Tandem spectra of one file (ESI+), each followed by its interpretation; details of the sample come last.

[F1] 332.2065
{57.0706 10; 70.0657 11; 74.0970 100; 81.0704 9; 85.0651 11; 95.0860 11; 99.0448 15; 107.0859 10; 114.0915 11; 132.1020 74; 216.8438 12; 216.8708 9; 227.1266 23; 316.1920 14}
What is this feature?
Composition C16H30NO6+; not identified further. (p = 0.92). RT = 2.9 min.
Assigned peaks: 57.0706 = C4H9+; 81.0704 = C6H9+; 85.0651 = C5H9O+; 95.0860 = C7H11+; 99.0448 = C5H7O2+; 107.0859 = C8H11+

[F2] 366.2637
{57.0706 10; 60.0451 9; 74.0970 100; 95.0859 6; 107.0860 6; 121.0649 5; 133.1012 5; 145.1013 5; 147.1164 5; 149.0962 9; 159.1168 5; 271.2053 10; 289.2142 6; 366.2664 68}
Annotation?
Composition C21H36NO4+; not identified further. (p = 0.99). RT = 2.9 min.
Assigned peaks: 57.0706 = C4H9+; 95.0859 = C7H11+; 107.0860 = C8H11+; 121.0649 = C8H9O+; 149.0962 = C10H13O+; 271.2053 = C19H27O+; 366.2664 = precursor

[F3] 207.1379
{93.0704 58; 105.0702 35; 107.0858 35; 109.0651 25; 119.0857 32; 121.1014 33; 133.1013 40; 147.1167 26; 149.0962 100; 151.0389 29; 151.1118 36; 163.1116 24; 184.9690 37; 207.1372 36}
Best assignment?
Composition C13H19O2+; not identified further. (p = 1.00). RT = 3.0 min.
Assigned peaks: 93.0704 = C7H9+; 105.0702 = C8H9+; 107.0858 = C8H11+; 109.0651 = C7H9O+; 119.0857 = C9H11+; 149.0962 = C10H13O+; 151.1118 = C10H15O+; 163.1116 = C11H15O+; 207.1372 = precursor

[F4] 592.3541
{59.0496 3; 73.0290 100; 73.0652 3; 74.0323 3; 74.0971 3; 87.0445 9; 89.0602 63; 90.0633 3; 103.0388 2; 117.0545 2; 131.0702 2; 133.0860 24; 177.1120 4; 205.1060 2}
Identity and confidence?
Likely formula C25H50O14 ([M+NH4]+, ion C25H54NO14+). Likely class: Carboxylic acids and derivatives. (p = 0.97). RT = 3.0 min.
Assigned peaks: 73.0290 = C3H5O2+; 87.0445 = C4H7O2+; 89.0602 = C4H9O2+; 177.1120 = C8H17O4+
Chance of each structure for C25H50O14 [M+NH4]+: O=COCCOCCOCCOCCOCCOCCOCCOCCOCCOCCOCCOCCO (in silico) (0.19); COC(=O)COCCOCCOCCOCCOCCOCCOCCOCCOCCOCCOCCO (0.05); O=C(O)CCOCCOCCOCCOCCOCCOCCOCCOCCOCCOCCOCCO (0.04); none of these (0.72)

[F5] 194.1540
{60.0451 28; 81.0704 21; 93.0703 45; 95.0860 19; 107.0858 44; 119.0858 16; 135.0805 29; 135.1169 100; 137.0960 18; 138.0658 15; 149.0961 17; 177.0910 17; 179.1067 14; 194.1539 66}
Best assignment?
Composition C12H20NO+; not identified further. (p = 0.99). RT = 3.0 min.
Assigned peaks: 60.0451 = C2H6NO+; 81.0704 = C6H9+; 93.0703 = C7H9+; 95.0860 = C7H11+; 107.0858 = C8H11+; 119.0858 = C9H11+; 135.0805 = C9H11O+; 135.1169 = C10H15+; 137.0960 = C9H13O+; 149.0961 = C10H13O+; 194.1539 = precursor

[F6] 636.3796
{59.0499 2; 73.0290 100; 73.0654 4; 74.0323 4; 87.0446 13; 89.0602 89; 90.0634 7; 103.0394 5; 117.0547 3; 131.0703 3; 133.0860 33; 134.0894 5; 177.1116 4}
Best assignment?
Likely formula C27H54O15 ([M+NH4]+, ion C27H58NO15+). Likely class: Carboxylic acids and derivatives. (p = 0.98). RT = 3.0 min.
Assigned peaks: 73.0290 = C3H5O2+; 87.0446 = C4H7O2+; 89.0602 = C4H9O2+; 103.0394 = C4H7O3+; 177.1116 = C8H17O4+
Chance of each structure for C27H54O15 [M+NH4]+: O=C(O)CCOCCOCCOCCOCCOCCOCCOCCOCCOCCOCCOCCOCCO (0.16); O=COCCOCCOCCOCCOCCOCCOCCOCCOCCOCCOCCOCCOCCO (in silico) (0.11); COC(=O)COCCOCCOCCOCCOCCOCCOCCOCCOCCOCCOCCOCCO (0.07); none of these (0.66)

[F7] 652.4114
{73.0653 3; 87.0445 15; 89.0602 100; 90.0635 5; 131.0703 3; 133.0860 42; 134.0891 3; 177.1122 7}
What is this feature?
[M+NH4]+ of C28H58O15. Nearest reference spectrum HO-PEG14-OH, OCCOCCOCCOCCOCCOCCOCCOCCOCCOCCOCCOCCOCCOCCO; the fit is partial, so an isomer is as likely. RT = 3.0 min.
Assigned peaks: 73.0653 = C4H9O+; 87.0445 = C4H7O2+; 89.0602 = C4H9O2+; 131.0703 = C6H11O3+; 177.1122 = C8H17O4+

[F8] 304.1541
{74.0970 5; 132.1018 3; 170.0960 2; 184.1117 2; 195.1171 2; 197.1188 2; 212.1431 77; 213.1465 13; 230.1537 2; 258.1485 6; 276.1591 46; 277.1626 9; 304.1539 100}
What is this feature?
Composition C17H22NO4+; not identified further. (p = 0.98). RT = 3.1 min.
Assigned peaks: 74.0970 = C4H12N+; 132.1018 = C6H14NO2+; 212.1431 = C15H18N+; 258.1485 = C16H20NO2+; 276.1591 = C16H22NO3+; 304.1539 = precursor

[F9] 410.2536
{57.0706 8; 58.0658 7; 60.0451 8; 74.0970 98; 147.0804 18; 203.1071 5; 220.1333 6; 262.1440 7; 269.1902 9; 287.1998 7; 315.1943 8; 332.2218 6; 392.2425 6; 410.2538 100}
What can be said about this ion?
Composition C22H36NO6+; not identified further. (p = 0.99). RT = 3.1 min.
Assigned peaks: 57.0706 = C4H9+; 58.0658 = C3H8N+; 60.0451 = C2H6NO+; 74.0970 = C4H12N+; 147.0804 = C10H11O+; 203.1071 = C13H15O2+; 220.1333 = C13H18NO2+; 262.1440 = C15H20NO3+; 269.1902 = C19H25O+; 332.2218 = C20H30NO3+; 410.2538 = precursor

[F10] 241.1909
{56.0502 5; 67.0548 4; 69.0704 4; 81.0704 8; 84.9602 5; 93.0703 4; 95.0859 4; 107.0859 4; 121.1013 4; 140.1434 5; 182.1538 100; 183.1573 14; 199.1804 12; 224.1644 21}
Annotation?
Best ion formula, uncertain: C13H25N2O2+. (p = 0.77). RT = 3.1 min.
Assigned peaks: 56.0502 = C3H6N+; 67.0548 = C5H7+; 81.0704 = C6H9+; 93.0703 = C7H9+; 95.0859 = C7H11+; 107.0859 = C8H11+; 140.1434 = C9H18N+; 182.1538 = C11H20NO+; 199.1804 = C11H23N2O+; 224.1644 = C13H22NO2+

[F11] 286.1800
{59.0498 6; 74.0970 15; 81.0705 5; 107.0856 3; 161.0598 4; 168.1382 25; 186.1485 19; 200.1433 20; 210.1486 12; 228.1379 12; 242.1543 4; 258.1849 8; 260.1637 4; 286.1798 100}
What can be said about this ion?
Composition C18H24NO2+; not identified further. (p = 0.91). RT = 3.1 min.
Assigned peaks: 59.0498 = C3H7O+; 74.0970 = C4H12N+; 81.0705 = C6H9+; 107.0856 = C8H11+; 161.0598 = C10H9O2+; 168.1382 = C10H18NO+; 186.1485 = C10H20NO2+; 200.1433 = C14H18N+; 210.1486 = C12H20NO2+; 228.1379 = C15H18NO+; 242.1543 = C16H20NO+; 258.1849 = C17H24NO+; 286.1798 = precursor

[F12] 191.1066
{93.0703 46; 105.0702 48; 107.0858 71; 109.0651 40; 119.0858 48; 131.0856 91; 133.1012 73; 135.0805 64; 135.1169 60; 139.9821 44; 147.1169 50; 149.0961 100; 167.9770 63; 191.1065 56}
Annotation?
Composition C12H15O2+; not identified further. May be an in-source fragment. (p = 1.00). RT = 3.2 min.
Assigned peaks: 93.0703 = C7H9+; 105.0702 = C8H9+; 107.0858 = C8H11+; 109.0651 = C7H9O+; 119.0858 = C9H11+; 135.0805 = C9H11O+; 135.1169 = C10H15+; 149.0961 = C10H13O+; 191.1065 = precursor

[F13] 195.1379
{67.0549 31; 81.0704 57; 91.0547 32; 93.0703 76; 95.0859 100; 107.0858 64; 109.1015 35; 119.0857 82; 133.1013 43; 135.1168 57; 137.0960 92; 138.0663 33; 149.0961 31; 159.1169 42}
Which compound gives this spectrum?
Composition C12H19O2+; not identified further. (p = 1.00). RT = 3.2 min.
Assigned peaks: 67.0549 = C5H7+; 81.0704 = C6H9+; 91.0547 = C7H7+; 93.0703 = C7H9+; 95.0859 = C7H11+; 107.0858 = C8H11+; 109.1015 = C8H13+; 119.0857 = C9H11+; 135.1168 = C10H15+; 137.0960 = C9H13O+; 149.0961 = C10H13O+

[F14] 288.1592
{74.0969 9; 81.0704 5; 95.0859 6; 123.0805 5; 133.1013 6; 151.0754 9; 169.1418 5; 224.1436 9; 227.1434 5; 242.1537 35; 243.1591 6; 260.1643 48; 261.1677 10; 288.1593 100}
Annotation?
Likely formula C17H21NO3 ([M+H]+, ion C17H22NO3+). (p = 0.72). RT = 3.3 min.
Assigned peaks: 74.0969 = C4H12N+; 81.0704 = C6H9+; 95.0859 = C7H11+; 123.0805 = C8H11O+; 151.0754 = C9H11O2+; 224.1436 = C16H18N+; 227.1434 = C16H19O+; 242.1537 = C16H20NO+; 260.1643 = C16H22NO2+; 288.1593 = precursor

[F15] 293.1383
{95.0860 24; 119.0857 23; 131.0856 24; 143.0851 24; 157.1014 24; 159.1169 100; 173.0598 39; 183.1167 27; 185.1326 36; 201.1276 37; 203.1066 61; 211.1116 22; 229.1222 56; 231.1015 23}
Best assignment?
Likely formula C16H20O5 ([M+H]+, ion C16H21O5+). (p = 0.92). RT = 3.3 min.
Assigned peaks: 95.0860 = C7H11+; 119.0857 = C9H11+; 143.0851 = C11H11+; 157.1014 = C12H13+; 173.0598 = C11H9O2+; 183.1167 = C14H15+; 185.1326 = C14H17+; 201.1276 = C14H17O+; 203.1066 = C13H15O2+; 211.1116 = C15H15O+; 229.1222 = C15H17O2+; 231.1015 = C14H15O3+

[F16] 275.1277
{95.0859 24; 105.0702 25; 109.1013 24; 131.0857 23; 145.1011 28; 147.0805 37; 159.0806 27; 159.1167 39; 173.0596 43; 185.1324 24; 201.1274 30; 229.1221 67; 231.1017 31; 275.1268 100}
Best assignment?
Composition C16H19O4+; not identified further. (p = 0.99). RT = 3.3 min.
Assigned peaks: 95.0859 = C7H11+; 105.0702 = C8H9+; 109.1013 = C8H13+; 147.0805 = C10H11O+; 159.0806 = C11H11O+; 173.0596 = C11H9O2+; 185.1324 = C14H17+; 201.1274 = C14H17O+; 229.1221 = C15H17O2+; 231.1017 = C14H15O3+; 275.1268 = precursor

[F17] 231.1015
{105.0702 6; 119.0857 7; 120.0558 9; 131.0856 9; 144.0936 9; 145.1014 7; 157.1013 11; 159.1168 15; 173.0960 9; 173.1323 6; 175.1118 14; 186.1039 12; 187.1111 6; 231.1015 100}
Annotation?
Composition C14H15O3+; not identified further. (p = 0.98) May be an in-source fragment of F15. RT = 3.3 min.
Assigned peaks: 105.0702 = C8H9+; 119.0857 = C9H11+; 144.0936 = C11H12+•; 157.1013 = C12H13+; 173.0960 = C12H13O+; 175.1118 = C12H15O+; 186.1039 = C13H14O+•; 187.1111 = C13H15O+; 231.1015 = precursor

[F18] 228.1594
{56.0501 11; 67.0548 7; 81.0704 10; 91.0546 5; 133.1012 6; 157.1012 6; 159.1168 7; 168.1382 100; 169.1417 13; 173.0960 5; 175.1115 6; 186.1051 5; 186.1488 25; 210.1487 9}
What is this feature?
Likely formula C12H21NO3 ([M+H]+, ion C12H22NO3+). (p = 0.81). RT = 3.3 min.
Assigned peaks: 56.0501 = C3H6N+; 67.0548 = C5H7+; 81.0704 = C6H9+; 91.0546 = C7H7+; 157.1012 = C12H13+; 168.1382 = C10H18NO+; 175.1115 = C12H15O+; 186.1488 = C10H20NO2+; 210.1487 = C12H20NO2+

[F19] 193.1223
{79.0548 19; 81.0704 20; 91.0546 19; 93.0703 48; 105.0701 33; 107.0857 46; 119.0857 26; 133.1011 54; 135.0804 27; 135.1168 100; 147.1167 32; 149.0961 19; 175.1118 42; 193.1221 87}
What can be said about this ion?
Composition C12H17O2+; not identified further. (p = 1.00). RT = 3.3 min.
Assigned peaks: 79.0548 = C6H7+; 81.0704 = C6H9+; 91.0546 = C7H7+; 93.0703 = C7H9+; 105.0701 = C8H9+; 107.0857 = C8H11+; 119.0857 = C9H11+; 135.0804 = C9H11O+; 135.1168 = C10H15+; 149.0961 = C10H13O+; 175.1118 = C12H15O+; 193.1221 = precursor

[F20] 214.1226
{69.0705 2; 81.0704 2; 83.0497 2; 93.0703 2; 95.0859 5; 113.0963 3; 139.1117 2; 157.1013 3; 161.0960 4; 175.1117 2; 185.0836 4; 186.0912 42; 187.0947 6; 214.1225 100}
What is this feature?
Composition C14H16NO+; not identified further. (p = 1.00). RT = 3.3 min.
Assigned peaks: 69.0705 = C5H9+; 81.0704 = C6H9+; 83.0497 = C5H7O+; 93.0703 = C7H9+; 95.0859 = C7H11+; 157.1013 = C12H13+; 161.0960 = C11H13O+; 175.1117 = C12H15O+; 185.0836 = C12H11NO+•; 186.0912 = C12H12NO+; 214.1225 = precursor

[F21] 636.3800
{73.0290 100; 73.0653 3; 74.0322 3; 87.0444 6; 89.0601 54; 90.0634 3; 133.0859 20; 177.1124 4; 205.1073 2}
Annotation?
Likely formula C27H54O15 ([M+NH4]+, ion C27H58NO15+). Likely class: Carboxylic acids and derivatives. (p = 0.98). RT = 3.4 min.
Assigned peaks: 73.0290 = C3H5O2+; 87.0444 = C4H7O2+; 89.0601 = C4H9O2+; 177.1124 = C8H17O4+
Chance of each structure for C27H54O15 [M+NH4]+: O=C(O)CCOCCOCCOCCOCCOCCOCCOCCOCCOCCOCCOCCOCCO (0.16); O=COCCOCCOCCOCCOCCOCCOCCOCCOCCOCCOCCOCCOCCO (in silico) (0.11); COC(=O)COCCOCCOCCOCCOCCOCCOCCOCCOCCOCCOCCOCCO (0.07); none of these (0.66)

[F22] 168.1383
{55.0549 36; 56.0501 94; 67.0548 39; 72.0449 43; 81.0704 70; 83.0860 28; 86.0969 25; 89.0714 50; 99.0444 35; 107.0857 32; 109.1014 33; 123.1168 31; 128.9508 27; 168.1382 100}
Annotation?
Composition C10H18NO+; not identified further. (p = 0.97). RT = 3.4 min.
Assigned peaks: 55.0549 = C4H7+; 56.0501 = C3H6N+; 67.0548 = C5H7+; 72.0449 = C3H6NO+; 81.0704 = C6H9+; 83.0860 = C6H11+; 86.0969 = C5H12N+; 107.0857 = C8H11+; 109.1014 = C8H13+; 123.1168 = C9H15+; 168.1382 = precursor

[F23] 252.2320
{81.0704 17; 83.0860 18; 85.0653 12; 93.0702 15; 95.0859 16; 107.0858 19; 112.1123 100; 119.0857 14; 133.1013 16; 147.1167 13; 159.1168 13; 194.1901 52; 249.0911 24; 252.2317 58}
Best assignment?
Likely formula C16H29NO ([M+H]+, ion C16H30NO+). (p = 0.98). RT = 3.4 min.
Assigned peaks: 81.0704 = C6H9+; 83.0860 = C6H11+; 85.0653 = C5H9O+; 93.0702 = C7H9+; 95.0859 = C7H11+; 107.0858 = C8H11+; 112.1123 = C7H14N+; 119.0857 = C9H11+; 194.1901 = C13H24N+; 252.2317 = precursor
Chance of each structure for C16H29NO [M+H]+: 4-(dicyclohexylamino)butan-2-one, CC(=O)CCN(C1CCCCC1)C1CCCCC1 (0.36); none of these (0.64)

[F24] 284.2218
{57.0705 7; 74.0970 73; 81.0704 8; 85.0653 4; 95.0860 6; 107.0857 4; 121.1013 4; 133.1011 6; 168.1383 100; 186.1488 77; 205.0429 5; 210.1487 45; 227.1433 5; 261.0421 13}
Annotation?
Composition C16H30NO3+; not identified further. (p = 0.93). RT = 3.4 min.
Assigned peaks: 57.0705 = C4H9+; 74.0970 = C4H12N+; 81.0704 = C6H9+; 85.0653 = C5H9O+; 95.0860 = C7H11+; 107.0857 = C8H11+; 168.1383 = C10H18NO+; 186.1488 = C10H20NO2+; 210.1487 = C12H20NO2+

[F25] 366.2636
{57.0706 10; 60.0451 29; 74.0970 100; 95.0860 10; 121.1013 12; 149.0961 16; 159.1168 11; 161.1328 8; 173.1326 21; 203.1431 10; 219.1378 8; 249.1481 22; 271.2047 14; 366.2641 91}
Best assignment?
Composition C21H36NO4+; not identified further. (p = 0.99). RT = 3.4 min.
Assigned peaks: 57.0706 = C4H9+; 95.0860 = C7H11+; 149.0961 = C10H13O+; 161.1328 = C12H17+; 173.1326 = C13H17+; 203.1431 = C14H19O+; 219.1378 = C14H19O2+; 249.1481 = C15H21O3+; 366.2641 = precursor

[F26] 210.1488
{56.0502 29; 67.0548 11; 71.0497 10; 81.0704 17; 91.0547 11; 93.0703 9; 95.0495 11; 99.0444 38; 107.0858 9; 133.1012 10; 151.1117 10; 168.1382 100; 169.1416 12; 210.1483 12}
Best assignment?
Composition C12H20NO2+; not identified further. (p = 0.96). RT = 3.4 min.
Assigned peaks: 56.0502 = C3H6N+; 67.0548 = C5H7+; 71.0497 = C4H7O+; 81.0704 = C6H9+; 91.0547 = C7H7+; 93.0703 = C7H9+; 95.0495 = C6H7O+; 99.0444 = C5H7O2+; 107.0858 = C8H11+; 151.1117 = C10H15O+; 168.1382 = C10H18NO+; 210.1483 = precursor

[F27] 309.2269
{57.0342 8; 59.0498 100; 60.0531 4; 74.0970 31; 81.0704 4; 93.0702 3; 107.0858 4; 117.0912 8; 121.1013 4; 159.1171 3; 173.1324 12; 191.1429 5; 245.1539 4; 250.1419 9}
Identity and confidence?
Likely formula C15H32O6 ([M+H]+, ion C15H33O6+). (p = 0.98). RT = 3.5 min.
Assigned peaks: 57.0342 = C3H5O+; 59.0498 = C3H7O+; 107.0858 = C8H11+; 117.0912 = C6H13O2+; 191.1429 = C13H19O+
Chance of each structure for C15H32O6 [M+H]+: PPG (5), CC(O)COC(C)COC(C)COC(C)COC(C)CO (0.30); CC(O)COC(C)COCC(C)OCC(C)OCC(C)O (0.08); CC(O)COCC(C)OC(C)COCC(C)OC(C)CO (0.05); none of these (0.57)

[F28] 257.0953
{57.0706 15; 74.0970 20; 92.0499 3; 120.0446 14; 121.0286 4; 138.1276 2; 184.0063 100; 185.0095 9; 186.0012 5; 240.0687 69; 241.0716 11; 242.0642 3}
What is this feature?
Likely formula C11H16N2O3S ([M+H]+, ion C11H17N2O3S+). Likely class: Benzene and substituted derivatives. (p = 0.99). RT = 3.5 min.
Assigned peaks: 57.0706 = C4H9+; 74.0970 = C4H12N+; 120.0446 = C7H6NO+; 121.0286 = C7H5O2+; 184.0063 = C7H6NO3S+; 240.0687 = C11H14NO3S+

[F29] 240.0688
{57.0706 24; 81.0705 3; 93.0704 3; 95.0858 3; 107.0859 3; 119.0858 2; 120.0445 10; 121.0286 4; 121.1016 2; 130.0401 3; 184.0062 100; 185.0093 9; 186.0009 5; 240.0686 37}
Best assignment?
Likely formula C11H13NO3S ([M+H]+, ion C11H14NO3S+). (p = 0.99). RT = 3.5 min.
Assigned peaks: 57.0706 = C4H9+; 120.0445 = C7H6NO+; 121.0286 = C7H5O2+; 184.0062 = C7H6NO3S+; 240.0686 = precursor

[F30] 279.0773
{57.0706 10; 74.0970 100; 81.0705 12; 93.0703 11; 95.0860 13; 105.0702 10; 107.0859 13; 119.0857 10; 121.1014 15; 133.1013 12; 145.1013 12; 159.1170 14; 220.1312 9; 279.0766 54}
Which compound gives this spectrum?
Likely formula C11H16N2O3S ([M+Na]+, ion C11H16N2NaO3S+). Likely class: Benzene and substituted derivatives. Another ion of the same compound would help confirm this. (p = 0.92). RT = 3.5 min.
Assigned peaks: 57.0706 = C4H9+; 74.0970 = C4H12N+; 81.0705 = C6H9+; 93.0703 = C7H9+; 95.0860 = C7H11+; 105.0702 = C8H9+; 107.0859 = C8H11+; 119.0857 = C9H11+; 279.0766 = precursor

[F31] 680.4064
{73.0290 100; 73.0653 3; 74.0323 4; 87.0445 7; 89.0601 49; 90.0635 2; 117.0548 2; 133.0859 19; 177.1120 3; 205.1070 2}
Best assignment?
Likely formula C29H58O16 ([M+NH4]+, ion C29H62NO16+). Likely class: Carboxylic acids and derivatives. (p = 0.91). RT = 3.5 min.
Assigned peaks: 73.0290 = C3H5O2+; 87.0445 = C4H7O2+; 89.0601 = C4H9O2+
Chance of each structure for C29H58O16 [M+NH4]+: O=COCCOCCOCCOCCOCCOCCOCCOCCOCCOCCOCCOCCOCCOCCO (in silico) (0.18); O=C(O)CCOCCOCCOCCOCCOCCOCCOCCOCCOCCOCCOCCOCCOCCO (0.07); COC(=O)COCCOCCOCCOCCOCCOCCOCCOCCOCCOCCOCCOCCOCCO (0.04); none of these (0.71)

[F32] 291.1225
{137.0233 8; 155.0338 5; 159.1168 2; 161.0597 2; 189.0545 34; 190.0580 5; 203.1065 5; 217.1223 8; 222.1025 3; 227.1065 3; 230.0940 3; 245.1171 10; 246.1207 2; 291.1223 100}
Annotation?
Composition C16H19O5+; not identified further. (p = 0.99). RT = 3.5 min.
Assigned peaks: 137.0233 = C7H5O3+; 155.0338 = C7H7O4+; 161.0597 = C10H9O2+; 189.0545 = C11H9O3+; 203.1065 = C13H15O2+; 217.1223 = C14H17O2+; 227.1065 = C15H15O2+; 245.1171 = C15H17O3+; 291.1223 = precursor

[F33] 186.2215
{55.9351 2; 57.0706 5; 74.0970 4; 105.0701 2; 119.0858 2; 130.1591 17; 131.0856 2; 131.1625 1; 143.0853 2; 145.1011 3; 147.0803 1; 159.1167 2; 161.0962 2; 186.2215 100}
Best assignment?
Composition C12H28N+; not identified further. Likely class: Organonitrogen compounds. (p = 1.00). RT = 3.6 min.
Assigned peaks: 57.0706 = C4H9+; 74.0970 = C4H12N+; 130.1591 = C8H20N+; 186.2215 = precursor

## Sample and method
Source given for the study: environmental samples
Mass spectrometer: Q Exactive HF
Preparation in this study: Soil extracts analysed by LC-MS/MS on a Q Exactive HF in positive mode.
Sample metadata: material: forest soil; method: positive mode LC-MS/MS, Q Exactive HF; setting: forest
Dataset: Tuebingen Forest Soil Meta-Metabolome
